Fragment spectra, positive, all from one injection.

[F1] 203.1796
81.0725	6
85.0653	2
87.0471	3
95.0854	8	C7H11+
96.0533	2
105.0698	9	C8H9+ (loss of C7H14)
106.0691	3
109.1016	7	C8H13+ (loss of C7H10)
110.0673	3
119.0859	8	C9H11+ (loss of C6H12)
119.1249	2
121.0987	6
128.0728	3
128.9338	2
130.0674	2
131.0860	3	C10H11+ (loss of C5H12)
133.1017	13	C10H13+ (loss of C5H10)
134.1060	4
135.1194	2
142.0929	3
143.1013	3
144.0909	3
145.0979	3
146.0643	2
146.1676	1
147.0762	3
147.1165	30	C11H15+ (loss of C4H8)
148.1243	8	C11H16+•
156.0780	2
160.0498	2
160.1289	3
169.0332	2
175.1572	3
183.0901	3
185.1081	4
203.1807	100	C15H23+ precursor
Which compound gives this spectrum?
Ion formula C15H23+; adduct and structure open. Estimated probability 1.00. Eluted at 271 s.

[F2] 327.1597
143.0864	3	C11H11+
155.0841	2
183.0813	5	C13H11O+
185.0579	4
197.0981	2
199.0735	3
201.0511	3
211.0777	5
215.0360	2
215.0742	2
217.0506	4	C12H9O4+
225.0911	3	C15H13O2+
227.0729	2
228.0751	2
229.0455	4
239.0698	24	C15H11O3+ (loss of C5H12O)
240.0743	5
241.0486	8
241.0873	4
253.0862	8	C16H13O3+ (loss of C4H10O)
255.0661	7	C15H11O4+ (loss of C5H12)
255.0972	3
256.0709	3
259.0968	5	C15H15O4+ (loss of C5H8)
267.0660	5
271.0655	4
271.0967	21	C16H15O4+ (loss of C4H8)
272.1052	9	C16H16O4+•
281.1154	4
285.1097	9
297.1113	11
298.1143	2
299.0578	4
299.1206	2
301.0330	2
327.1607	100	C20H23O4+ precursor
Which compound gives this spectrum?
Likely formula C20H22O4 ([M+H]+, ion C20H23O4+). Estimated probability 0.96. Eluted at 248 s.
Structure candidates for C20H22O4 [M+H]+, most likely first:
- Dentatin, C=CC(C)(C)c1c2c(c(OC)c3ccc(=O)oc13)C=CC(C)(C)O2 (0.29)
- C=CC(C)(C)c1c(OC)c2c(c3ccc(=O)oc13)OC(C)(C)C=C2 (0.17)
- something else (0.54)

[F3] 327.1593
81.0709	2	C6H9+
83.0846	3
95.0859	3	C7H11+
123.1199	3
134.0622	4
155.0876	4
169.1017	3	C13H13+
171.0813	5	C12H11O+
183.0810	10	C13H11O+
185.0577	4
203.0344	4	C11H7O4+
211.0757	5	C14H11O2+
213.0524	5
217.0457	4
225.0853	6
227.0715	4
229.0466	4
239.0706	30	C15H11O3+ (loss of C5H12O)
240.0740	5
241.0491	10	C14H9O4+ (loss of C6H14)
241.0852	3	C15H13O3+ (loss of C5H10O)
242.0526	3
243.0654	3	C14H11O4+ (loss of C6H12)
244.0732	3	C14H12O4+•
253.0894	7
254.0889	3
255.0652	9	C15H11O4+ (loss of C5H12)
256.0683	3
259.0977	8
270.0898	3	C16H14O4+•
271.0968	24	C16H15O4+ (loss of C4H8)
272.0999	7
285.1135	19
297.1138	15
325.1218	4
327.1587	100	C20H23O4+ precursor
What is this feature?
Likely formula C20H22O4 ([M+H]+, ion C20H23O4+). Estimated probability 0.97. Eluted at 201 s.
Structure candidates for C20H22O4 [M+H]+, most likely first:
- Dentatin, C=CC(C)(C)c1c2c(c(OC)c3ccc(=O)oc13)C=CC(C)(C)O2 (0.29)
- C=CC(C)(C)c1c(OC)c2c(c3ccc(=O)oc13)OC(C)(C)C=C2 (0.17)
- something else (0.54)

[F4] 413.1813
81.0336	10	C5H5O+
83.0497	24	C5H7O+
97.0642	20	C6H9O+
99.0436	15	C5H7O2+
105.0183	9	C3H5O4+
105.0708	15	C8H9+
107.0865	12	C8H11+
109.0288	12	C6H5O2+
109.0658	9	C7H9O+
119.0840	12
121.0644	22	C8H9O+
125.0605	76	C7H9O2+
127.0394	30	C6H7O3+
133.0665	14
143.0697	48	C7H11O3+
145.1013	40	C11H13+
151.0753	15	C9H11O2+
158.0726	12	C11H10O+•
159.0823	17
159.1161	17	C12H15+
163.1114	26	C11H15O+
173.0953	71	C12H13O+
177.1290	14
187.1111	81	C13H15O+
188.1157	12
191.1055	49
205.1234	86	C13H17O2+
209.1153	23
215.1078	95	C14H15O2+
216.1104	18
233.1200	69
234.1184	9
251.1309	36
377.1526	9
395.1725	41
413.1812	100	C20H29O9+ precursor
What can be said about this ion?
Ion formula C20H29O9+; adduct and structure open. Estimated probability 1.00. Eluted at 210 s.

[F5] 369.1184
85.0283	6	C4H5O2+
109.0259	3
119.0298	3
119.0486	17	C8H7O+
119.0852	4	C9H11+
137.0250	3
137.0965	5	C9H13O+
146.0368	3
147.0451	8	C9H7O2+
161.0641	4
175.0381	42
176.0506	3
177.0230	5
177.0583	4
179.0695	7	C10H11O3+
207.0654	100	C11H11O4+
208.0439	3
208.0690	9
220.0894	4
225.0750	3
225.1503	3
235.0681	3
239.0670	3
249.1162	4
297.0779	3
300.1039	3
308.1474	4
325.1614	4
327.1461	3
350.6931	3
351.1057	18
367.2133	9
369.1234	6
What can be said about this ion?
Likely formula C17H20O9 ([M+H]+, ion C17H21O9+). Likely class: Cinnamic acids and derivatives. Estimated probability 0.94. Eluted at 193 s.

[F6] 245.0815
119.0508	1
128.0633	1
131.0464	1
135.0447	2	C8H7O2+
143.0858	1
145.0278	1
147.0445	14	C9H7O2+ (loss of C5H6O2)
147.0824	1
148.0480	2
161.0588	2
161.0972	1	C11H13O+ (loss of C3O3)
163.0397	2	C9H7O3+ (loss of C5H6O)
171.0806	1	C12H11O+ (loss of C2H2O3)
175.0395	12	C10H7O3+ (loss of C4H6O)
176.0439	1
179.0335	1
187.0418	1
188.0460	1
189.0548	3	C11H9O3+ (loss of C3H4O)
189.0918	4	C12H13O2+ (loss of C2O2)
190.0932	1
191.0343	15	C10H7O4+ (loss of C4H6)
192.0390	1
199.0773	1
202.0632	1
203.0347	14	C11H7O4+ (loss of C3H6)
203.0715	4
204.0388	2
204.0741	1
205.0484	1
216.0427	1
217.0505	3	C12H9O4+ (loss of C2H4)
217.0869	5	C13H13O3+ (loss of CO)
218.0892	1
230.0579	2	C13H10O4+•
245.0817	100	C14H13O4+ precursor
What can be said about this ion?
Ion formula C14H13O4+; adduct and structure open. Likely class: Coumarins and derivatives. Possibly formed in the source. Estimated probability 1.00. Eluted at 272 s.

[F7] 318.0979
168.0481	1
172.0756	1
180.0804	1	C13H10N+
181.0903	1
183.0660	1	C9H11O4+
186.0538	7
194.0456	1
200.0709	2	C12H10NO2+
212.0327	1
214.0514	2
215.0547	1
228.0656	2	C13H10NO3+ (loss of C3H6O3)
229.0736	9	C13H11NO3+•
242.0432	1
257.0682	21	C14H11NO4+•
258.0764	2	C14H12NO4+ (loss of C2H4O2)
259.0923	1
260.0578	1
273.0627	2
274.0733	3
284.1666	1
285.0634	21	C15H11NO5+•
286.0679	2
288.0515	1	C14H10NO6+ (loss of C2H6)
302.0680	6
303.0732	10	C15H13NO6+•
304.0807	1
305.0809	1
318.0978	100	C16H16NO6+ precursor
Which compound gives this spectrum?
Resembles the [M+H]+ spectrum of 2-hydroxy-1,3-dimethoxy-10-methylacridin-9-one (COc1cc2c(c(OC)c1O)c(=O)c1ccccc1n2C, m/z 286.1074); the precursor differs by +O2. 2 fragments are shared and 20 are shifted. So [M+H]+ of C16H15NO6. Reads as two more oxygens. The formula is firmer than the structure. Eluted at 260 s.

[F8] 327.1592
95.0840	2
129.0762	2
141.0699	2	C11H9+
145.0274	3
155.0849	3	C12H11+
177.0526	4
183.0799	6	C13H11O+
185.0593	3	C12H9O2+
199.0719	2
201.0518	3
203.0361	2
210.0701	3
211.0751	4	C14H11O2+
213.0517	2
225.0915	2	C15H13O2+
226.0971	3
227.0690	4
229.0495	3	C13H9O4+ (loss of C7H14)
239.0715	26	C15H11O3+ (loss of C5H12O)
239.1089	2
241.0480	11
253.0815	2
255.0648	13	C15H11O4+ (loss of C5H12)
259.0978	9
265.0882	2
269.1158	3
271.0984	11
272.1016	4
273.0960	2
285.1119	13	C17H17O4+ (loss of C3H6)
286.1155	3
289.2479	2
295.1357	2
297.1108	15
298.1148	2
327.1610	100	C20H23O4+ precursor
Annotation?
Likely formula C20H22O4 ([M+H]+, ion C20H23O4+). Estimated probability 0.95. Eluted at 218 s.
Structure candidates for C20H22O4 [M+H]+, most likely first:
- Dentatin, C=CC(C)(C)c1c2c(c(OC)c3ccc(=O)oc13)C=CC(C)(C)O2 (0.29)
- C=CC(C)(C)c1c(OC)c2c(c3ccc(=O)oc13)OC(C)(C)C=C2 (0.17)
- something else (0.54)

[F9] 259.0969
131.0486	4	C9H7O+
143.0838	1
161.0599	2	C10H9O2+ (loss of C5H6O2)
171.0837	1
177.0568	1
189.0552	21	C11H9O3+ (loss of C4H6O)
190.0559	1
199.0757	1	C13H11O2+ (loss of C2H4O2)
201.0537	5
203.0335	2	C11H7O4+ (loss of C4H8)
205.0501	4	C11H9O4+ (loss of C4H6)
213.0543	4	C13H9O3+ (loss of C2H6O)
217.0509	3
217.0875	4
227.0701	10	C14H11O3+ (loss of CH4O)
228.0728	2
229.0493	34	C13H9O4+ (loss of C2H6)
229.0849	1
230.0550	5
231.0627	1
243.0651	1	C14H11O4+ (loss of CH4)
244.0736	4	C14H12O4+•
259.0968	100	C15H15O4+ precursor
Which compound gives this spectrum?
Ion formula C15H15O4+; adduct and structure open. Likely class: Coumarins and derivatives. Estimated probability 1.00. Eluted at 257 s.

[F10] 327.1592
105.0341	3	C7H5O+
133.0636	2
155.0882	3
157.0654	3	C11H9O+
183.0796	4
184.0806	2
199.0349	2
203.0346	3	C11H7O4+
210.0691	2
211.0753	2	C14H11O2+
213.0475	2
214.0663	4
217.0512	5
227.0671	3
229.0477	4
231.0653	2	C13H11O4+ (loss of C7H12)
239.0708	22	C15H11O3+ (loss of C5H12O)
240.0760	6
241.0525	4
242.0589	2
253.0880	5
255.0636	8
255.1026	2	C16H15O3+ (loss of C4H8O)
256.0691	3
259.0969	10	C15H15O4+ (loss of C5H8)
271.0970	15	C16H15O4+ (loss of C4H8)
272.1021	4
273.0774	2
285.1131	19	C17H17O4+ (loss of C3H6)
286.1194	2
287.1228	2
296.0708	2
296.1353	2
297.1126	14	C18H17O4+ (loss of C2H6)
298.1169	3
327.1605	100	C20H23O4+ precursor
What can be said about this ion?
Likely formula C20H22O4 ([M+H]+, ion C20H23O4+). Estimated probability 0.96. Eluted at 270 s.
Structure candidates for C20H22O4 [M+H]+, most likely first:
- Dentatin, C=CC(C)(C)c1c2c(c(OC)c3ccc(=O)oc13)C=CC(C)(C)O2 (0.29)
- C=CC(C)(C)c1c(OC)c2c(c3ccc(=O)oc13)OC(C)(C)C=C2 (0.17)
- something else (0.54)

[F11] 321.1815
86.0965	48	C5H12N+
120.0809	67	C8H10N+
121.0834	6
128.1070	66	C7H14NO+
129.1102	6
156.1028	39	C8H14NO2+
157.1032	3
166.0870	100	C9H12NO2+
167.0896	9
259.0964	3
281.0786	6
282.0864	3
Identity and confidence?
Likely formula C17H24N2O4 ([M+H]+, ion C17H25N2O4+). Likely class: Carboxylic acids and derivatives. Estimated probability 0.99. Eluted at 204 s.
Structure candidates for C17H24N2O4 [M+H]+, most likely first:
- CC(=O)NC(CC(C)C)C(=O)NC(Cc1ccccc1)C(=O)O (0.20)
- CCC(C)C(NC(C)=O)C(=O)NC(Cc1ccccc1)C(=O)O (in silico) (0.16)
- something else (0.64)

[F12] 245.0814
119.0487	2	C8H7O+
128.0611	1
131.0491	1	C9H7O+
132.0541	1
135.0410	1
147.0443	10	C9H7O2+ (loss of C5H6O2)
148.0467	2
161.0971	1	C11H13O+ (loss of C3O3)
163.0377	2
171.0471	1
175.0396	12	C10H7O3+ (loss of C4H6O)
176.0387	1
179.0311	1
187.0367	1
188.0451	1
189.0544	6	C11H9O3+ (loss of C3H4O)
189.0907	4	C12H13O2+ (loss of C2O2)
190.0542	1
190.0989	1
191.0338	15	C10H7O4+ (loss of C4H6)
192.0422	1
199.0764	1	C13H11O2+ (loss of CH2O2)
201.0921	2	C13H13O2+ (loss of CO2)
202.0592	1
203.0327	11
203.0720	2
204.0394	3
204.0759	1
215.0308	1
217.0500	2	C12H9O4+ (loss of C2H4)
217.0831	4
218.0896	1
227.0777	1
229.0567	1
230.0583	2	C13H10O4+•
245.0811	100	C14H13O4+ precursor
Which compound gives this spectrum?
Ion formula C14H13O4+; adduct and structure open. Likely class: Coumarins and derivatives. Possibly formed in the source. Estimated probability 1.00. Eluted at 272 s.

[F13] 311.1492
79.0536	6	C6H7+
81.0338	4	C5H5O+
85.0288	6	C4H5O2+
91.0528	5
93.0695	18	C7H9+
94.0733	4
97.0280	11	C5H5O2+
105.0697	3
109.0292	9	C6H5O2+
111.0432	3
119.0845	4
121.0639	3
121.1012	45	C9H13+
145.0536	4
149.0965	100	C10H13O+
150.0997	18
167.1073	23	C10H15O2+
168.1117	3
189.0520	5
293.1378	27	C16H21O5+ (loss of H2O)
294.1423	7
311.1498	15	C16H23O6+ precursor
Identity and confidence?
Ion formula C16H23O6+; adduct and structure open. Estimated probability 1.00. Eluted at 187 s.

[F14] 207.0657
91.0532	19
118.0412	4
119.0494	39	C8H7O+ (loss of C3H4O3)
121.0298	5
132.0208	11
133.0271	3
145.0266	4
147.0438	38	C9H7O2+ (loss of C2H4O2)
148.0461	7
149.0237	14	C8H5O3+ (loss of C3H6O)
149.0583	4
157.0377	9
163.0317	4
164.0441	8
175.0392	96	C10H7O3+ (loss of CH4O)
176.0442	11
179.0680	9
207.0660	100	C11H11O4+ precursor
Which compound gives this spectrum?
[M+H-H2O]+ of C11H12O5: Sinapic acid, COc1cc(C=CC(=O)O)cc(OC)c1O, or an isomer much like it. Likely class: Cinnamic acids and derivatives. Estimated probability 0.97. Eluted at 198 s.
Structure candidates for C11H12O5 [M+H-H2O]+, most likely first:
- Sinapic acid, COc1cc(C=CC(=O)O)cc(OC)c1O (0.41)
- something else (0.59)

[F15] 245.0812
92.0574	2
128.0607	2
131.0485	6	C9H7O+
132.0521	2
135.0451	4	C8H7O2+
135.1177	2
147.0481	3
152.0625	3	C12H8+•
158.0711	2
159.0383	2
160.0499	3
161.0578	2
171.0802	4	C12H11O+ (loss of C2H2O3)
175.0377	4
176.0382	2
184.0515	2
184.1320	2
187.0394	2	C11H7O3+ (loss of C3H6O)
189.0552	22	C11H9O3+ (loss of C3H4O)
189.0895	3
191.0337	23	C10H7O4+ (loss of C4H6)
199.0764	8	C13H11O2+ (loss of CH2O2)
200.0808	3
203.0372	5
203.0703	12	C12H11O3+ (loss of C2H2O)
204.0391	2
205.0518	2
212.0488	6
213.0551	3
217.0845	3
222.0787	2
227.0701	8	C14H11O3+ (loss of H2O)
228.0786	2	C14H12O3+•
229.0820	2
230.0542	2
245.0820	100	C14H13O4+ precursor
Identity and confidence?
Ion formula C14H13O4+; adduct and structure open. Likely class: Coumarins and derivatives. Estimated probability 1.00. Eluted at 227 s.

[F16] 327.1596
95.0486	2	C6H7O+
105.0697	2	C8H9+
111.0822	2
117.0335	4	C8H5O+
121.0650	16	C8H9O+
129.0693	2	C10H9+
145.0280	13	C9H5O2+
152.1074	2
169.1030	3
171.0457	2
177.0539	42	C10H9O3+
178.0553	3
178.0900	2
183.0775	9
199.0712	2
203.0319	2
211.0737	6
213.0560	3
217.0503	7	C12H9O4+
227.0692	2
229.0481	6
239.0718	18
240.0767	6
241.0491	10	C14H9O4+ (loss of C6H14)
243.0668	3
253.0833	6
255.0635	6
257.0758	2
259.0967	5	C15H15O4+ (loss of C5H8)
271.0992	23
272.1004	4
281.0819	2
285.1130	15	C17H17O4+ (loss of C3H6)
286.1148	4
297.1123	15	C18H17O4+ (loss of C2H6)
327.1591	100	C20H23O4+ precursor
What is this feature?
Likely formula C20H22O4 ([M+H]+, ion C20H23O4+). Estimated probability 0.98. Eluted at 215 s.
Structure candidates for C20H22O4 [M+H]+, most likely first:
- C=CC(C)(C)c1c(OC)c2c(c3ccc(=O)oc13)OC(C)(C)C=C2 (0.07)
- Dentatin, C=CC(C)(C)c1c2c(c(OC)c3ccc(=O)oc13)C=CC(C)(C)O2 (0.07)
- something else (0.86)

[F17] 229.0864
115.0540	1	C9H7+
128.0617	1
131.0493	2	C9H7O+ (loss of C5H6O2)
145.0653	1	C10H9O+ (loss of C4H4O2)
147.0440	2	C9H7O2+ (loss of C5H6O)
155.0853	1	C12H11+ (loss of C2H2O3)
158.0709	1
159.0433	3	C10H7O2+ (loss of C4H6O)
169.0641	1	C12H9O+ (loss of C2H4O2)
171.0445	1	C11H7O2+ (loss of C3H6O)
173.0599	1	C11H9O2+ (loss of C3H4O)
173.0968	1	C12H13O+ (loss of C2O2)
175.0386	12	C10H7O3+ (loss of C4H6)
176.0427	1
183.0800	1	C13H11O+ (loss of CH2O2)
185.0597	2	C12H9O2+ (loss of C2H4O)
186.0672	1	C12H10O2+•
187.0406	5
187.0750	1	C12H11O2+ (loss of C2H2O)
189.0535	1
201.0537	2
201.0880	1
211.0758	3	C14H11O2+ (loss of H2O)
213.0547	6	C13H9O3+ (loss of CH4)
214.0607	6
215.0693	1
229.0863	100	C14H13O3+ precursor
Identity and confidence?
Likely formula C14H12O3 ([M+H]+, ion C14H13O3+). Likely class: Coumarins and derivatives. Estimated probability 0.98. Eluted at 289 s.
Structure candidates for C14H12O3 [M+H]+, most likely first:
- Seselin, CC1(C)C=Cc2c(ccc3ccc(=O)oc23)O1 (0.19)
- Xanthyletin, CC1(C)C=Cc2cc3ccc(=O)oc3cc2O1 (0.11)
- something else (0.70)

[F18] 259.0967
161.0602	3	C10H9O2+ (loss of C5H6O2)
171.0802	2	C12H11O+ (loss of C3H4O3)
173.0605	2	C11H9O2+ (loss of C4H6O2)
177.0542	1
187.0388	1
189.0545	4	C11H9O3+ (loss of C4H6O)
199.0754	1
201.0546	6	C12H9O3+ (loss of C3H6O)
202.0244	1
203.0339	2	C11H7O4+ (loss of C4H8)
203.0706	7	C12H11O3+ (loss of C3H4O)
205.0493	5	C11H9O4+ (loss of C4H6)
213.0562	3
217.0504	5	C12H9O4+ (loss of C3H6)
217.0883	2
226.0614	2
227.0700	13	C14H11O3+ (loss of CH4O)
228.0708	2
229.0495	38	C13H9O4+ (loss of C2H6)
230.0548	5
231.0661	2	C13H11O4+ (loss of C2H4)
243.0647	3	C14H11O4+ (loss of CH4)
244.0740	7	C14H12O4+•
245.0812	1
259.0968	100	C15H15O4+ precursor
Which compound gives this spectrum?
Likely formula C15H14O4 ([M+H]+, ion C15H15O4+). Estimated probability 0.91. Eluted at 236 s.
Structure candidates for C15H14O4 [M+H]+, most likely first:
- Xanthoxyletin, COc1c2c(cc3oc(=O)ccc13)OC(C)(C)C=C2 (0.24)
- 5-Methoxyseselin, COc1cc2c(c3oc(=O)ccc13)C=CC(C)(C)O2 (0.07)
- something else (0.69)

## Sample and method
Source: Citrus sinensis
MS platform: maXis 4G
Preparation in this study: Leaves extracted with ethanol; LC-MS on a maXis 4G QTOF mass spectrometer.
Method: maXis 4G LC-MS
Extract: ethanol
Material: leaf
Dataset: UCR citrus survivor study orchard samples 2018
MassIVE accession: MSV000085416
